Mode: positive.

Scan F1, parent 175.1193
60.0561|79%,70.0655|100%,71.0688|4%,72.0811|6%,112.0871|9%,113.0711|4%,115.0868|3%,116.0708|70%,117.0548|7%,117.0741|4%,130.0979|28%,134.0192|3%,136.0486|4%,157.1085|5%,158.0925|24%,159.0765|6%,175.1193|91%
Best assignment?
[M+H]+, C6H14N4O2, N=C(N)NCCCC(N)C(=O)O, Arginine [level 2] No standard was run, so an isomer is possible. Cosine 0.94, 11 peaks. Retention time: 0.2 min.

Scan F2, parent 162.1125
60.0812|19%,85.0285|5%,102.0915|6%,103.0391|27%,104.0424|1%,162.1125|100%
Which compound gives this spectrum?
Composition C7H16NO3+; not identified further. Retention time: 0.3 min.

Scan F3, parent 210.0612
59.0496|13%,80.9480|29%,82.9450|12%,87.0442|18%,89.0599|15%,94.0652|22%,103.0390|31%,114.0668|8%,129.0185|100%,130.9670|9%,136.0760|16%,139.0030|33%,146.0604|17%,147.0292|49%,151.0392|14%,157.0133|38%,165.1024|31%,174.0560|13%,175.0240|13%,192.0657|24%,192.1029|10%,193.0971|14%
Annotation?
Composition C6H12NO7+; not identified further. Retention time: 0.6 min.
Ranked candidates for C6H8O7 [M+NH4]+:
  Citric acid, O=C(O)CC(O)(CC(=O)O)C(=O)O 36%
  something else 64%

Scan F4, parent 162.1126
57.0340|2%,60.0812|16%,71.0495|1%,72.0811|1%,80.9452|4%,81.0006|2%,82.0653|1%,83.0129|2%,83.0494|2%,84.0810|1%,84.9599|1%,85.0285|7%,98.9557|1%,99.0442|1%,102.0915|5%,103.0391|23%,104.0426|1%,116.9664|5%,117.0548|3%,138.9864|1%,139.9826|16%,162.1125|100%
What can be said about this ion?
Composition C7H16NO3+; not identified further. Retention time: 0.7 min.

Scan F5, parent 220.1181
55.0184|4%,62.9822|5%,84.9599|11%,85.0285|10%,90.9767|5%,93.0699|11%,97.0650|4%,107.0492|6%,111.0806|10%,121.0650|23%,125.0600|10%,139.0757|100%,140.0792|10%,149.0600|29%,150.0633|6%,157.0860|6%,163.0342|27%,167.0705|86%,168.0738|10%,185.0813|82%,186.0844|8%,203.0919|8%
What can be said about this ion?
Likely formula C9H14O5 ([M+NH4]+, ion C9H18NO5+). Retention time: 0.7 min.
Ranked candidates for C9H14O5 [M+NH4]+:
  4-oxononanedioic acid, O=C(O)CCCCC(=O)CCC(=O)O 8%
  5-oxononanedioic acid, O=C(O)CCCC(=O)CCCC(=O)O 5%
  something else 87%

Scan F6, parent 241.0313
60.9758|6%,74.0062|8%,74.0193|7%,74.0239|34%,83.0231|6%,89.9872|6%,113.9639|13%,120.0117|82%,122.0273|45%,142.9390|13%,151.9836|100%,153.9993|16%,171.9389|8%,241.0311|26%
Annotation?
[M+H]+ of Cystine (C6H12N2O4S2); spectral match. NC(CSSCC(N)C(=O)O)C(=O)O A positional isomer or stereoisomer could give the same spectrum. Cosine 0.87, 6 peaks. Retention time: 0.8 min.

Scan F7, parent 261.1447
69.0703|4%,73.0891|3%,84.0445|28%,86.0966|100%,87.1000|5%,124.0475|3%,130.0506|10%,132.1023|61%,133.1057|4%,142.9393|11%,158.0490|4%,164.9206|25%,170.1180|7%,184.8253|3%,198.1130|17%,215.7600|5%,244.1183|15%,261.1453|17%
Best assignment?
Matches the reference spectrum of gamma-Glutamylleucine. Formula C11H20N2O5, ion [M+H]+, structure C(N)(CCC(=O)NC(CC(C)C)C(=O)O)C(=O)O. Isomers are not excluded. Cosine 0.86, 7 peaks. Retention time: 0.9 min.

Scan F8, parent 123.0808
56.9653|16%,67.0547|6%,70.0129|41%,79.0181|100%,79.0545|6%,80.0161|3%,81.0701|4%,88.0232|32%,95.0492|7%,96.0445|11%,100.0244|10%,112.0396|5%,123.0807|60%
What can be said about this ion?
Likely formula C8H10O ([M+H]+, ion C8H11O+). Retention time: 1.1 min.

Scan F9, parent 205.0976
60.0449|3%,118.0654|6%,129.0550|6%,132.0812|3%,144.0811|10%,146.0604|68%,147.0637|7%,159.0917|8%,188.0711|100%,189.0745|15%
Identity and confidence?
[M+H]+ of Tryptophan (C11H12N2O2); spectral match. NC(Cc1c[nH]c2ccccc12)C(=O)O Could also be O=C(O)CNCc1c[nH]c2ccccc12. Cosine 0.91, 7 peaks. Retention time: 1.2 min.

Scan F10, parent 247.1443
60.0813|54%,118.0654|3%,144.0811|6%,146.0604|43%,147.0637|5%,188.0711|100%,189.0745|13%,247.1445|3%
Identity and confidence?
Putatively Hypaphorine (C14H18N2O2, [M+H]+): C[N+](C)(C)C(Cc1c[nH]c2ccccc12)C(=O)[O-]. Retention time: 1.4 min.

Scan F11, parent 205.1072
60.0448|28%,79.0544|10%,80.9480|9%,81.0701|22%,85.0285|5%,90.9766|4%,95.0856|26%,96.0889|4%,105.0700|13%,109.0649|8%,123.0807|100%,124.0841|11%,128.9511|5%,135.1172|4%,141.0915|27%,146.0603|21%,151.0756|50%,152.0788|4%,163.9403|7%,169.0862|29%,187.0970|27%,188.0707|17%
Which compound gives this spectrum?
Likely formula C9H16O5 ([M+H]+, ion C9H17O5+). Retention time: 1.8 min.
Ranked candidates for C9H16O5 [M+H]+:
  4-hydroxynonanedioic acid, O=C(O)CCCCC(O)CCC(=O)O 15%
  3-hydroxynonanedioic acid, O=C(O)CCCCCC(O)CC(=O)O (in silico) 8%
  2-hydroxynonanedioic acid, O=C(O)CCCCCCC(O)C(=O)O 7%
  something else 70%

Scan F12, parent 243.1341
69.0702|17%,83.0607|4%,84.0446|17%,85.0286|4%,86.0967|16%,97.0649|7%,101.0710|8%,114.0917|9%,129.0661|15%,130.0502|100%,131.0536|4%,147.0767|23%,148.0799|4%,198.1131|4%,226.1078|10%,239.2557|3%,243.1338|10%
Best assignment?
Likely formula C11H18N2O4 ([M+H]+, ion C11H19N2O4+). Retention time: 1.8 min.

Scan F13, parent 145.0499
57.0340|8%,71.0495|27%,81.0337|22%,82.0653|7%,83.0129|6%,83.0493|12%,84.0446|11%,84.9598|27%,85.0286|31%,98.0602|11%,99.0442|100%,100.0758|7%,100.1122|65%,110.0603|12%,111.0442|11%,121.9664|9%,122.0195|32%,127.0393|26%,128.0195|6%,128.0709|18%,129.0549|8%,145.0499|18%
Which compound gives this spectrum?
Composition C6H9O4+; not identified further. Retention time: 1.8 min.

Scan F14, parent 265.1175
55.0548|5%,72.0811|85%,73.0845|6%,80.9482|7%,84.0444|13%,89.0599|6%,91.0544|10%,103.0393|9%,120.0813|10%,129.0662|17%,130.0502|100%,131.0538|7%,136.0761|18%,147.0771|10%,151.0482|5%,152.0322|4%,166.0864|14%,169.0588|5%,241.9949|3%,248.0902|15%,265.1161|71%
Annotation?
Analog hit: FA 9:4 amide of glutamine | [M+H]+ | delta -14.0157 | -CH2. 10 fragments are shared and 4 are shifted. Formula C13H16N2O4, [M+H]+. The formula is firmer than the structure. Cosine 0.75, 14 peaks. Retention time: 2.1 min.

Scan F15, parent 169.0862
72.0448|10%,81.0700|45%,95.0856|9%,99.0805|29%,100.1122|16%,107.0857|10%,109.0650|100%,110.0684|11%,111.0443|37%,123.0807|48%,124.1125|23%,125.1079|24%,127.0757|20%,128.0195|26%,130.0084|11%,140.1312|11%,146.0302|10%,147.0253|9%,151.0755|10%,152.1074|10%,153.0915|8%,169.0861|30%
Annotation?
Likely formula C9H12O3 ([M+H]+, ion C9H13O3+). Retention time: 2.1 min.
Ranked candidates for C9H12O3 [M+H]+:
  3,5-dimethyl-5-(2-oxopropyl)furan-2-one, CC(=O)CC1(C)C=C(C)C(=O)O1 10%
  3-methyl-2-(3-oxobutyl)-2H-furan-5-one, CC(=O)CCC1OC(=O)C=C1C 9%
  CC(=O)CCC1=C(C)COC1=O (in silico) 6%
  something else 75%

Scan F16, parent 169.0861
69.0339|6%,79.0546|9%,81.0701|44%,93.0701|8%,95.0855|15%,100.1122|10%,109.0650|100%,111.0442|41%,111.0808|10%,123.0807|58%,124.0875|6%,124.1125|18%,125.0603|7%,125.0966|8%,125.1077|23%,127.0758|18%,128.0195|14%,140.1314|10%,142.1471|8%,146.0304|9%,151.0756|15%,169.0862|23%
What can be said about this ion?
Composition C9H13O3+; not identified further. Retention time: 2.2 min.

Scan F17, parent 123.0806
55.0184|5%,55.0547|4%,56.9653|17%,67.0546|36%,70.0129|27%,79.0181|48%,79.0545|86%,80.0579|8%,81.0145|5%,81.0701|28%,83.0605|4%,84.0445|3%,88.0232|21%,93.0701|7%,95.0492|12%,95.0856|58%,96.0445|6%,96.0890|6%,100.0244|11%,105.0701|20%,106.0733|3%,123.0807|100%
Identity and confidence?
Composition C8H11O+; not identified further. Retention time: 2.4 min.

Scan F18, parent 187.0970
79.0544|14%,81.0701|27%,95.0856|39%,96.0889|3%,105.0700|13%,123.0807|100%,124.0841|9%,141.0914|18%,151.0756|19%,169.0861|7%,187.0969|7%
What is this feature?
Composition C9H15O4+; not identified further. Retention time: 2.4 min.

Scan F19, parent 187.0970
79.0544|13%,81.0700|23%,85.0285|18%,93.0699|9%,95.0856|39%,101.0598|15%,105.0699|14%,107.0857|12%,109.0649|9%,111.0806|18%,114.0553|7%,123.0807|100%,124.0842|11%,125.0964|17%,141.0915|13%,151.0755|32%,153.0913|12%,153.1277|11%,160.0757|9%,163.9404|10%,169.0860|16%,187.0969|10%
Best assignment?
Composition C9H15O4+; not identified further. Retention time: 2.6 min.

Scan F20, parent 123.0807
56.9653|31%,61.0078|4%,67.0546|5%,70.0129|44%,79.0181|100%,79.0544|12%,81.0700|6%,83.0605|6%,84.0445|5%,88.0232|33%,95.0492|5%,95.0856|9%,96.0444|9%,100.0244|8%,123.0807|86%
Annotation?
Likely formula C8H10O ([M+H]+, ion C8H11O+). Retention time: 2.9 min.

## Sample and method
Source: Homo sapiens
Mass spectrometer: Q Exactive
Study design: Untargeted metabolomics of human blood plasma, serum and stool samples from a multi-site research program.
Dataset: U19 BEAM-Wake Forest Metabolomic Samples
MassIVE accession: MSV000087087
